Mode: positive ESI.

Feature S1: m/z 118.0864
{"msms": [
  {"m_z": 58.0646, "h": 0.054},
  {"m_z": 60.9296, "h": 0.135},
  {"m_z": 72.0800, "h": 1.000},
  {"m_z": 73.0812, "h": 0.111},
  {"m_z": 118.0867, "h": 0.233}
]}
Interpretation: Composition C5H12NO2+; not identified further. Eluted at 15.6 min.
Fragment ions: 58.0646 = C3H8N+ (loss of C2H4O2); 72.0800 = C4H10N+ (loss of CH2O2); 118.0867 = precursor

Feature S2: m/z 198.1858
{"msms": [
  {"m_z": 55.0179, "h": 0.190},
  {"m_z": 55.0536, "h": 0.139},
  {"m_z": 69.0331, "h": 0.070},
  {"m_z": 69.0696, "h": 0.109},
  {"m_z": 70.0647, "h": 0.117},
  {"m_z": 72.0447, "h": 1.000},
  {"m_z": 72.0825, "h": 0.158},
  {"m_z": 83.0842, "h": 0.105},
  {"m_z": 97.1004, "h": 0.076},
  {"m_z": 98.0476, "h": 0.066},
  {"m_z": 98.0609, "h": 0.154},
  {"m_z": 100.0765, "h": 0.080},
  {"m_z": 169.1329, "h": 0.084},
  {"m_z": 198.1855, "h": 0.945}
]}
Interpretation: Composition C12H24NO+; not identified further. Eluted at 15.2 min.
Fragment ions: 55.0179 = C3H3O+; 55.0536 = C4H7+; 69.0331 = C4H5O+; 69.0696 = C5H9+; 70.0647 = C4H8N+; 72.0447 = C3H6NO+; 97.1004 = C7H13+; 98.0609 = C5H8NO+; 100.0765 = C5H10NO+ (loss of C7H14); 198.1855 = precursor

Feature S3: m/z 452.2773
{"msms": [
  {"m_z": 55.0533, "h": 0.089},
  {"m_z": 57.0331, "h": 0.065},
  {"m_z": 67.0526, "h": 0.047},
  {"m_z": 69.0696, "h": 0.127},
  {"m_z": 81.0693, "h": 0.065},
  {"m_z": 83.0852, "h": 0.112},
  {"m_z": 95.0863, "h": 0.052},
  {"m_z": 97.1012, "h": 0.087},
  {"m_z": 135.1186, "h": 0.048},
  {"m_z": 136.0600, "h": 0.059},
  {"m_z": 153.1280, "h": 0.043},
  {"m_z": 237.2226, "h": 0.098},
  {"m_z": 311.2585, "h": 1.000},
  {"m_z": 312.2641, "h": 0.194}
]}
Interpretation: Lipid: LPE 16:1 (C21H42NO7P, [M+H]+). Eluted at 15.1 min.
Fragment ions: 57.0331 = C3H5O+; 69.0696 = C5H9+; 81.0693 = C6H9+; 83.0852 = C6H11+; 95.0863 = C7H11+; 97.1012 = C7H13+; 136.0600 = C4H10NO4+; 153.1280 = C10H17O+; 237.2226 = C16H29O+; 311.2585 = C19H35O3+

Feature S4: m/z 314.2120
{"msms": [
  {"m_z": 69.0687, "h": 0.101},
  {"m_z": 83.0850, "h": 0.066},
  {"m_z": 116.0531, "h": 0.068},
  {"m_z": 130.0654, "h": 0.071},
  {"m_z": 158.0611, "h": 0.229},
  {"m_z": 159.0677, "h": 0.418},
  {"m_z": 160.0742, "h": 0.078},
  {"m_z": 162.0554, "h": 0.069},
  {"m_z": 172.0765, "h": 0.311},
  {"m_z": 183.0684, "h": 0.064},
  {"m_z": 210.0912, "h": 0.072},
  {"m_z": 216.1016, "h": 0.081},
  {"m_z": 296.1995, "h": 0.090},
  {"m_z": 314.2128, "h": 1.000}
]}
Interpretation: C20H28NO2+; most likely C20H27NO2 as [M+H]+. No structure assigned. Class: Quinolines and derivatives. Eluted at 15.6 min.
Fragment ions: 83.0850 = C6H11+; 130.0654 = C9H8N+; 158.0611 = C10H8NO+; 159.0677 = C10H9NO+•; 162.0554 = C9H8NO2+; 172.0765 = C11H10NO+; 183.0684 = C12H9NO+•; 216.1016 = C13H14NO2+ (loss of C7H14); 314.2128 = precursor
Candidates for C20H27NO2 [M+H]+, with the chance of each: CCCCCCCCCC=Cc1cc(=O)c2ccccc2n1O (in silico) 13%; none of these 87%

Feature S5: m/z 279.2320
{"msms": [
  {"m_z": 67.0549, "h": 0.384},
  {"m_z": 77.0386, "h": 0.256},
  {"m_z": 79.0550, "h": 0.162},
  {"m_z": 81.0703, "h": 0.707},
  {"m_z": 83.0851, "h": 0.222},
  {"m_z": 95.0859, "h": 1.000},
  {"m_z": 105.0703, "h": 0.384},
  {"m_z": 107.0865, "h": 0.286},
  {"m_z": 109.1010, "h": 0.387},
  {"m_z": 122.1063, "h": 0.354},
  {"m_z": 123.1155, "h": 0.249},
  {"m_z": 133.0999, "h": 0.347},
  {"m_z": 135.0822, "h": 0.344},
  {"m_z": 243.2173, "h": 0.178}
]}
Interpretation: Composition C18H31O2+; not identified further. Eluted at 16.0 min.
Fragment ions: 67.0549 = C5H7+; 77.0386 = C6H5+; 79.0550 = C6H7+; 81.0703 = C6H9+; 83.0851 = C6H11+; 95.0859 = C7H11+; 105.0703 = C8H9+; 107.0865 = C8H11+; 109.1010 = C8H13+

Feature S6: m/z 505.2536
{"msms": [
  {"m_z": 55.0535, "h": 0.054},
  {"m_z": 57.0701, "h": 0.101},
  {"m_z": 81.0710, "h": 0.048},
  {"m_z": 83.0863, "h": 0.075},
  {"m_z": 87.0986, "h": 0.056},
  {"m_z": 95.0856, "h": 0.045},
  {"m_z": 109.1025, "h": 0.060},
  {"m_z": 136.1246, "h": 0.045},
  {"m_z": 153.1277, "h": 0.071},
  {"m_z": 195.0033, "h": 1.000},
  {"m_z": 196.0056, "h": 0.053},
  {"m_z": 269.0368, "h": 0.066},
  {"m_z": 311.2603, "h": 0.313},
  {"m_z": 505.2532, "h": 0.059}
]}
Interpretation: C22H43NaO9P+; most likely C22H43O9P as [M+Na]+. No structure assigned. Class: Glycerophospholipids. Eluted at 16.1 min.
Fragment ions: 55.0535 = C4H7+; 57.0701 = C4H9+; 81.0710 = C6H9+; 83.0863 = C6H11+; 95.0856 = C7H11+; 153.1277 = C10H17O+; 195.0033 = C3H9NaO6P+; 505.2532 = precursor

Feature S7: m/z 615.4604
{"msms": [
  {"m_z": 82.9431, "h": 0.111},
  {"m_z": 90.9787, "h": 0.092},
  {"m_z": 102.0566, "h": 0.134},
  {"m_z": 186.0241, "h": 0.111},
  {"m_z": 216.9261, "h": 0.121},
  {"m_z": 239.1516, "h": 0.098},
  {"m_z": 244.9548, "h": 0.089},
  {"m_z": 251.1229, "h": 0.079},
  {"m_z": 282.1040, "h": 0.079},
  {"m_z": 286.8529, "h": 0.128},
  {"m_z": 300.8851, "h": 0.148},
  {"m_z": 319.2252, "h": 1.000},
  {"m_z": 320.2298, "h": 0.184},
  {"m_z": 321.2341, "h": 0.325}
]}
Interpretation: Not annotated. Eluted at 16.0 min.

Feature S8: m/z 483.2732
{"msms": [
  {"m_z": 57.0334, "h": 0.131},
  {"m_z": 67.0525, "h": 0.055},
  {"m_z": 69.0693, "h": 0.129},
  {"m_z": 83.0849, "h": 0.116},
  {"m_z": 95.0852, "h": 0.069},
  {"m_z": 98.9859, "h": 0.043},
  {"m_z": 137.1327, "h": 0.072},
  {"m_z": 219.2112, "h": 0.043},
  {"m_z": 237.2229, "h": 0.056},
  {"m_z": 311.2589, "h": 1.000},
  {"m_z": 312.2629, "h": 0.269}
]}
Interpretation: C22H44O9P+; most likely C22H43O9P as [M+H]+. No structure assigned. Eluted at 16.1 min.
Fragment ions: 57.0334 = C3H5O+; 69.0693 = C5H9+; 83.0849 = C6H11+; 95.0852 = C7H11+; 137.1327 = C10H17+; 219.2112 = C16H27+; 311.2589 = C19H35O3+

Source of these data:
Organism or sample type: Pseudomonas aeruginosa
Acquired on: timsTOF Pro
Time: grown to OD600 about 2
Extract: methanol
Method: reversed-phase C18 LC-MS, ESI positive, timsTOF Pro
Strain: isolate ESP027
Material: bacterial cell pellet
Medium: LB medium
Data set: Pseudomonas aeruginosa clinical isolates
Keywords: Pseudomonas aeruginosa
